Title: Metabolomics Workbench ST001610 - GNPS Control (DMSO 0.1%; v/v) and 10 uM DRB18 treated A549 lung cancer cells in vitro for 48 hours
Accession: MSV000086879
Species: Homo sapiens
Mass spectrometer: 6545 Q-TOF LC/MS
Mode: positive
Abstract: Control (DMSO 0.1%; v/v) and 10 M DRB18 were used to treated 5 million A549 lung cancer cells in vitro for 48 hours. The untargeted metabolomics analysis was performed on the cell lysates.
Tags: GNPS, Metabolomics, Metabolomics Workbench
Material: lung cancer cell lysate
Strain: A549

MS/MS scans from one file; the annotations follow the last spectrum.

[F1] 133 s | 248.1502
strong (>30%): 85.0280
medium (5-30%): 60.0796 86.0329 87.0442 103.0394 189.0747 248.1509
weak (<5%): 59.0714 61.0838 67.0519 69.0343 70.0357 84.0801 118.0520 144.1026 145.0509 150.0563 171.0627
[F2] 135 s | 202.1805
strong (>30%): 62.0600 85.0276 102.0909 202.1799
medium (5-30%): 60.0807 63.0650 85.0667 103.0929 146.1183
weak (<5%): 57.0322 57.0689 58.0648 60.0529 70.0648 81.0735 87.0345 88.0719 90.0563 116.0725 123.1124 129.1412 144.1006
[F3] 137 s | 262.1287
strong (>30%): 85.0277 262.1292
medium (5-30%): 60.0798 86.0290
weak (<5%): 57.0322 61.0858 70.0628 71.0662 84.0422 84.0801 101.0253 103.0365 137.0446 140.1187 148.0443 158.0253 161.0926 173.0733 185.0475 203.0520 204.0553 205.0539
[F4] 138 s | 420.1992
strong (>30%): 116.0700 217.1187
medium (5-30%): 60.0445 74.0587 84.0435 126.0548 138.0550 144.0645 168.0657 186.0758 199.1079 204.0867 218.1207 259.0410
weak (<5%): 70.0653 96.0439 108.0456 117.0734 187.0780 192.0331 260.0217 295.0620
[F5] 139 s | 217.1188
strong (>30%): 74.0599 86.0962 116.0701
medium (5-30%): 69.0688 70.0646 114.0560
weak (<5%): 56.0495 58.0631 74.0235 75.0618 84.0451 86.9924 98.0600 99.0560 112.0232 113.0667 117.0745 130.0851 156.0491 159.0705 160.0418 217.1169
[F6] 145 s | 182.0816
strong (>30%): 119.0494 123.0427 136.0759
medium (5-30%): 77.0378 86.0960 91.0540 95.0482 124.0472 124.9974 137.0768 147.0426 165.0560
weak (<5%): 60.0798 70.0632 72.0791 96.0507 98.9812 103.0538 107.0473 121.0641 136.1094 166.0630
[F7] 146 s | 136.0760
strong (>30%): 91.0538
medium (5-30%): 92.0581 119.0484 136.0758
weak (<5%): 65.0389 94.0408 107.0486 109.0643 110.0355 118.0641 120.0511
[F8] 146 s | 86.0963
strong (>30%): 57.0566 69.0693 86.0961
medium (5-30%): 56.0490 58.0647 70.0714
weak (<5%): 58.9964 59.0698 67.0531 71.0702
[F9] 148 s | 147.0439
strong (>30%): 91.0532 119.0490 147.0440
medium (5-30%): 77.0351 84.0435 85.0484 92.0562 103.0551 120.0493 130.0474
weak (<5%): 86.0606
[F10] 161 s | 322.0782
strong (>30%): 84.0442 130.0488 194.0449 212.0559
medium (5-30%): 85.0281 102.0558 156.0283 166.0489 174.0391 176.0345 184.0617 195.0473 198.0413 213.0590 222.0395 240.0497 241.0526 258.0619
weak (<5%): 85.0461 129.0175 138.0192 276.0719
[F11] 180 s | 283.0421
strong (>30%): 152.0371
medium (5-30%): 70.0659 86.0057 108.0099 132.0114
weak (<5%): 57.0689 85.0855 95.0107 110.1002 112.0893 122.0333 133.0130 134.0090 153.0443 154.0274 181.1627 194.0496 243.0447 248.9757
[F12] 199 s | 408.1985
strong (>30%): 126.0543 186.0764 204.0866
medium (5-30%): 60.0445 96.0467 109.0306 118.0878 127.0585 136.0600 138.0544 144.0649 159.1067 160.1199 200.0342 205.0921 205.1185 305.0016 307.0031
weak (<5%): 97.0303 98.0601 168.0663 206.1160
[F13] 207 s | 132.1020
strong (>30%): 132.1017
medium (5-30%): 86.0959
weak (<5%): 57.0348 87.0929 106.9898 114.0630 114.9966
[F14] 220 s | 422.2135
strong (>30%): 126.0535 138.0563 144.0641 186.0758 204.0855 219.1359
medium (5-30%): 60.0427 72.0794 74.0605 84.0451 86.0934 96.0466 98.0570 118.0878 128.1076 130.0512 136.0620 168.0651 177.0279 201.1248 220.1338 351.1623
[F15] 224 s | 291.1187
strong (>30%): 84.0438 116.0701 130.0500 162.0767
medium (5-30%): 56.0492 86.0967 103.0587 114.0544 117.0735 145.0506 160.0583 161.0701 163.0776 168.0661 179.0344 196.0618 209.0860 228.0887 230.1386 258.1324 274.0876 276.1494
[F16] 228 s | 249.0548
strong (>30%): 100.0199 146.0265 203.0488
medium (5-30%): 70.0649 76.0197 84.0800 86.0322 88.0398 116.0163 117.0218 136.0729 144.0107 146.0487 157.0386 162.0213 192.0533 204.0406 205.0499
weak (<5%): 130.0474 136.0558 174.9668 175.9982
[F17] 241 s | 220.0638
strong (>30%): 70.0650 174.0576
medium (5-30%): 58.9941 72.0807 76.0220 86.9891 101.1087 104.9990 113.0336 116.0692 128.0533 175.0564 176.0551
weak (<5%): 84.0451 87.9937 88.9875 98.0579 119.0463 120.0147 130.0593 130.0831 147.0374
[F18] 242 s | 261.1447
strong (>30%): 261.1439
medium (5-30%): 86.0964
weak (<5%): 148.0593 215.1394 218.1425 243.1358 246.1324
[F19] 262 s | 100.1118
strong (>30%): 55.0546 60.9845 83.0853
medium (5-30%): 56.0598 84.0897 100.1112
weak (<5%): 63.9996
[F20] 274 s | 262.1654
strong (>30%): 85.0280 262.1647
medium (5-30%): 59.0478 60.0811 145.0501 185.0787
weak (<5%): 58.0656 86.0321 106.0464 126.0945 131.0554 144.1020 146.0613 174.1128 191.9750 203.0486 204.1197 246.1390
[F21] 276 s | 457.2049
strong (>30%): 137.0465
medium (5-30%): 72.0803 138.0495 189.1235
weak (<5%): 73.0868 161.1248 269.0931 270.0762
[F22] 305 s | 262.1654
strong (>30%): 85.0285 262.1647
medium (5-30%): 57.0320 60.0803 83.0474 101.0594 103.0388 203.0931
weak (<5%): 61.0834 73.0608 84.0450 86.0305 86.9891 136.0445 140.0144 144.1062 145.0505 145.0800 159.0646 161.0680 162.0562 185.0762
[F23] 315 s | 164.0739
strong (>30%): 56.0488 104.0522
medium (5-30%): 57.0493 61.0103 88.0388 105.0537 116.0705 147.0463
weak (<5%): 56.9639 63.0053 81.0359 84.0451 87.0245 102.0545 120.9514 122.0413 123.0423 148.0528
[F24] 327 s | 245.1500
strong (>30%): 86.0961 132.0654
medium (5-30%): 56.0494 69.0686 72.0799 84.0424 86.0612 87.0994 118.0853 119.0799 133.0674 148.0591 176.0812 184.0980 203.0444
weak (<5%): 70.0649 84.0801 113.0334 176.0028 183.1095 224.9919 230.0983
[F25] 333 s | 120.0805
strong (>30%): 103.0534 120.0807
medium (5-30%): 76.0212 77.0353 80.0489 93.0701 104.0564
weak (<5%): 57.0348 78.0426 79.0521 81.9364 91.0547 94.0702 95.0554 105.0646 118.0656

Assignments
F1 (248.1502): Lipid CAR 4:0;O (C11H21NO5, [M+H]+), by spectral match. Class: acylcarnitine.
Peaks: 248.1509: C11H22NO5+ (precursor) | 189.0747: C8H13O5+ loss of C3H9N | 103.0394: C4H7O3+ loss of C7H15NO2 | 85.0280: C4H5O2+ loss of C7H17NO3
F2 (202.1805): C11H23NO2, [M+H]+: 4-Hydroxy-1-(2-hydroxyethyl)-2,2,6,6-tetramethylpiperidine or an isomer (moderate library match). CC1(C)CC(O)CC(C)(C)N1CCO.
Peaks: 202.1799: C11H24NO2+ (precursor) | 102.0909: C5H12NO+ loss of C6H12O | 62.0600: C2H8NO+ loss of C9H16O
F3 (262.1287): Lipid: CAR 4:1;O2 (C11H19NO6, [M+H]+).
Peaks: 262.1292: C11H20NO6+ (precursor) | 85.0277: C4H5O2+ loss of C7H15NO4 | 60.0798: C3H10N+
F4 (420.1992): Likely formula C17H29N3O9 ([M+H]+, ion C17H30N3O9+). Likely class: Organooxygen compounds.
Peaks: 217.1187: C9H17N2O4+ | 204.0867: C8H14NO5+ | 199.1079: C9H15N2O3+ | 186.0758: C8H12NO4+ | 168.0657: C8H10NO3+ | 144.0645: C6H10NO3+ | 138.0550: C7H8NO2+ | 126.0548: C6H8NO2+ | 116.0700: C5H10NO2+ | 84.0435: C4H6NO+ | 60.0445: C2H6NO+
Chance of each structure for C17H29N3O9 [M+H]+: CC(=O)NC1C(OC(C)C(N)C(=O)N2CCCC2C(=O)O)OC(CO)C(O)C1O (in silico): 0.20 | something else: 0.80
F5 (217.1188): Ion formula C9H17N2O4+; adduct and structure open. Likely class: Carboxylic acids and derivatives.
Peaks: 217.1169: C9H17N2O4+ (precursor) | 116.0701: C5H10NO2+ loss of C4H7NO2 | 86.0962: C5H12N+ loss of C4H5NO4 | 74.0599: C3H8NO+ loss of C6H9NO3 | 70.0646: C4H8N+ loss of C5H9NO4 | 69.0688: C5H9+ loss of C4H8N2O4
F6 (182.0816): Putatively Tyrosine (C9H11NO3, [M+H]+): NC(Cc1ccc(O)cc1)C(=O)O. Class: Carboxylic acids and derivatives.
Peaks: 136.0759: C8H10NO+ loss of CH2O2 | 121.0641: C8H9O+ loss of CH3NO2 | 119.0494: C8H7O+ loss of CH5NO2 | 103.0538: C8H7+ loss of CH5NO3 | 95.0482: C6H7O+ loss of C3H5NO2 | 91.0540: C7H7+ loss of C2H5NO3 | 77.0378: C6H5+ loss of C3H7NO3
F7 (136.0760): Ion formula C8H10NO+; adduct and structure open.
Peaks: 136.0758: C8H10NO+ (precursor) | 119.0484: C8H7O+ loss of NH3 | 91.0538: C7H7+ loss of CH3NO
F8 (86.0963): Ion formula C5H12N+; adduct and structure open.
Peaks: 86.0961: C5H12N+ (precursor) | 69.0693: C5H9+ loss of NH3 | 58.0647: C3H8N+ loss of C2H4 | 56.0490: C3H6N+ loss of C2H6
F9 (147.0439): Ion formula C9H7O2+; adduct and structure open.
Peaks: 147.0440: C9H7O2+ (precursor) | 119.0490: C8H7O+ loss of CO | 91.0532: C7H7+ loss of C2O2
F10 (322.0782): Likely formula C11H15NO10 ([M+H]+, ion C11H16NO10+). Likely class: Carboxylic acids and derivatives.
Peaks: 276.0719: C10H14NO8+ loss of CH2O2 | 240.0497: C10H10NO6+ loss of CH6O4 | 222.0395: C10H8NO5+ loss of CH8O5 | 212.0559: C9H10NO5+ loss of C2H6O5 | 194.0449: C9H8NO4+ loss of C2H8O6 | 176.0345: C9H6NO3+ loss of C2H10O7 | 174.0391: C6H8NO5+ loss of C5H8O5 | 166.0489: C8H8NO3+ loss of C3H8O7 | 156.0283: C6H6NO4+ loss of C5H10O6 | 130.0488: C5H8NO3+ loss of C6H8O7 | 85.0281: C4H5O2+ | 84.0442: C4H6NO+
Chance of each structure for C11H15NO10 [M+H]+: O=C(O)CCC(NC(=O)CC(O)(CC(=O)O)C(=O)O)C(=O)O: 0.30 | O=C(O)CCC(NC(=O)C(O)(CC(=O)O)CC(=O)O)C(=O)O: 0.23 | NC(CCC(=O)O)C(=O)OC(CC(=O)O)(CC(=O)O)C(=O)O: 0.05 | something else: 0.42
F11 (283.0421): Unassigned.
F12 (408.1985): Likely formula C16H29N3O9 ([M+H]+, ion C16H30N3O9+). Likely class: Organooxygen compounds.
Peaks: 206.1160: C12H16NO2+ | 205.1185: C8H17N2O4+ | 204.0866: C8H14NO5+ | 200.0342: C11H6NO3+ | 186.0764: C8H12NO4+ | 144.0649: C6H10NO3+ | 138.0544: C7H8NO2+ | 136.0600: C4H10NO4+ | 126.0543: C6H8NO2+ | 98.0601: C5H8NO+ | 60.0445: C2H6NO+
Chance of each structure for C16H29N3O9 [M+H]+: CC(=O)NC1C(OCC(N)C(=O)NC(C(=O)O)C(C)C)OC(CO)C(O)C1O (in silico): 0.20 | something else: 0.80
F13 (132.1020): Likely formula C6H13NO2 ([M+H]+, ion C6H14NO2+). Likely class: Carboxylic acids and derivatives.
Peaks: 132.1017: C6H14NO2+ (precursor) | 86.0959: C5H12N+ loss of CH2O2
Chance of each structure for C6H13NO2 [M+H]+: Leucine, CC(C)CC(N)C(=O)O: 0.18 | Isoleucine, CCC(C)C(N)C(=O)O: 0.06 | something else: 0.76
F14 (422.2135): Likely formula C17H31N3O9 ([M+H]+, ion C17H32N3O9+). Likely class: Organooxygen compounds.
Peaks: 220.1338: C13H18NO2+ | 219.1359: C12H17N3O+• | 204.0855: C8H14NO5+ | 186.0758: C8H12NO4+ | 168.0651: C8H10NO3+ | 136.0620: C7H8N2O+• | 128.1076: C7H14NO+ | 84.0451: C4H6NO+ | 74.0605: C3H8NO+
Chance of each structure for C17H31N3O9 [M+H]+: CC(=O)NC1C(OC(C)C(N)C(=O)NC(C(=O)O)C(C)C)OC(CO)C(O)C1O (in silico): 0.17 | something else: 0.83
F15 (291.1187): Likely formula C11H18N2O7 ([M+H]+, ion C11H19N2O7+). Likely class: Carboxylic acids and derivatives.
Peaks: 179.0344: C9H7O4+ loss of C2H12N2O3 | 162.0767: C6H12NO4+ loss of C5H7NO3 | 161.0701: C9H9N2O+ loss of C2H10O6 | 130.0500: C5H8NO3+ loss of C6H11NO4 | 116.0701: C5H10NO2+ loss of C6H9NO5 | 114.0544: C5H8NO2+ loss of C6H11NO5 | 86.0967: C5H12N+ | 84.0438: C4H6NO+ | 56.0492: C3H6N+
Chance of each structure for C11H18N2O7 [M+H]+: COC(=O)CCC(NC(=O)CCC(N)C(=O)O)C(=O)O (in silico): 0.22 | something else: 0.78
F16 (249.0548): Likely formula C8H12N2O5S ([M+H]+, ion C8H13N2O5S+). Likely class: Carboxylic acids and derivatives.
Peaks: 203.0488: C7H11N2O3S+ loss of CH2O2 | 162.0213: C5H8NO3S+ loss of C3H5NO2 | 146.0265: C5H8NO2S+ loss of C3H5NO3 | 144.0107: C5H6NO2S+ loss of C3H7NO3 | 116.0163: C4H6NOS+ loss of C4H7NO4 | 88.0398: C3H6NO2+ loss of C5H7NO3S | 84.0800: C5H10N+ loss of C3H3NO5S | 70.0649: C4H8N+ loss of C4H5NO5S
Chance of each structure for C8H12N2O5S [M+H]+: CC1(C(=O)O)NC(C(=O)NCC(=O)O)CS1 (in silico): 0.17 | O=C(O)CNC(=O)C1CSCC(C(=O)O)N1 (in silico): 0.03 | something else: 0.80
F17 (220.0638): Likely formula C8H13NO4S ([M+H]+, ion C8H14NO4S+). Likely class: Carboxylic acids and derivatives.
Peaks: 174.0576: C7H12NO2S+ loss of CH2O2 | 128.0533: C6H10NS+ loss of C2H4O4 | 86.9891: C3H3OS+ loss of C5H11NO3 | 84.0451: C4H6NO+ loss of C4H8O3S | 76.0220: C2H6NS+ loss of C6H8O4 | 72.0807: C4H10N+ loss of C4H4O4S | 70.0650: C4H8N+ loss of C4H6O4S | 58.9941: C2H3S+ loss of C6H11NO4
Chance of each structure for C8H13NO4S [M+H]+: CC1(C)SCC(C(=O)O)NC1C(=O)O (in silico): 0.12 | CCC(C(=O)O)C1NC(C(=O)O)CS1 (in silico): 0.03 | something else: 0.85
F18 (261.1447): Likely formula C11H20N2O5 ([M+H]+, ion C11H21N2O5+). Likely class: Carboxylic acids and derivatives.
Peaks: 261.1439: C11H21N2O5+ (precursor) | 215.1394: C10H19N2O3+ loss of CH2O2 | 148.0593: C5H10NO4+ loss of C6H11NO | 86.0964: C5H12N+ loss of C6H9NO5
F19 (100.1118): Ion formula C6H14N+; adduct and structure open.
Peaks: 100.1112: C6H14N+ (precursor) | 83.0853: C6H11+ loss of NH3 | 55.0546: C4H7+ loss of C2H7N
F20 (262.1654): CAR 5:0;O, C12H23NO5, [M+H]+; acylcarnitine by its class-specific fragments.
Peaks: 262.1647: C12H24NO5+ (precursor) | 145.0501: C6H9O4+ loss of C6H15NO | 85.0280: C4H5O2+ loss of C8H19NO3 | 60.0811: C3H10N+
F21 (457.2049): No confident match or formula.
F22 (262.1654): CAR 5:0;O, C12H23NO5, [M+H]+; acylcarnitine by its class-specific fragments.
Peaks: 262.1647: C12H24NO5+ (precursor) | 159.0646: C7H11O4+ loss of C5H13NO | 103.0388: C4H7O3+ loss of C8H17NO2 | 101.0594: C5H9O2+ loss of C7H15NO3 | 85.0285: C4H5O2+ loss of C8H19NO3 | 84.0450: C4H6NO+ loss of C8H18O4 | 60.0803: C3H10N+
F23 (164.0739): Tentative: Methionine methyl ester (C6H13NO2S, [M+H]+), COC(=O)C(N)CCSC, or a close isomer. Class: Carboxylic acids and derivatives.
Peaks: 147.0463: C6H11O2S+ loss of NH3 | 116.0705: C5H10NO2+ loss of CH4S | 104.0522: C4H10NS+ loss of C2H4O2 | 88.0388: C3H6NO2+ loss of C3H8S | 84.0451: C4H6NO+ loss of C2H8OS | 61.0103: C2H5S+ loss of C4H9NO2 | 56.0488: C3H6N+ loss of C3H8O2S
F24 (245.1500): Likely formula C11H20N2O4 ([M+H]+, ion C11H21N2O4+). Likely class: Carboxylic acids and derivatives.
Peaks: 148.0591: C5H10NO4+ loss of C6H11N | 132.0654: C5H10NO3+ loss of C6H11NO | 118.0853: C5H12NO2+ loss of C6H9NO2 | 86.0961: C5H12N+ loss of C6H9NO4 | 84.0801: C5H10N+ loss of C6H11NO4 | 72.0799: C4H10N+ loss of C7H11NO4 | 56.0494: C3H6N+ loss of C8H15NO4
Chance of each structure for C11H20N2O4 [M+H]+: CC(C)CC(N)C(=O)N1CC(O)CC1C(=O)O: 0.31 | isoleucyl-hydroxyproline, CCC(C)C(N)C(=O)N1CC(O)CC1C(=O)O: 0.19 | something else: 0.50
F25 (120.0805): Ion formula C8H10N+; adduct and structure open. May be an in-source fragment.
Peaks: 120.0807: C8H10N+ (precursor) | 103.0534: C8H7+ loss of NH3 | 93.0701: C7H9+ loss of HCN | 91.0547: C7H7+ loss of CH3N | 80.0489: C5H6N+ loss of C3H4
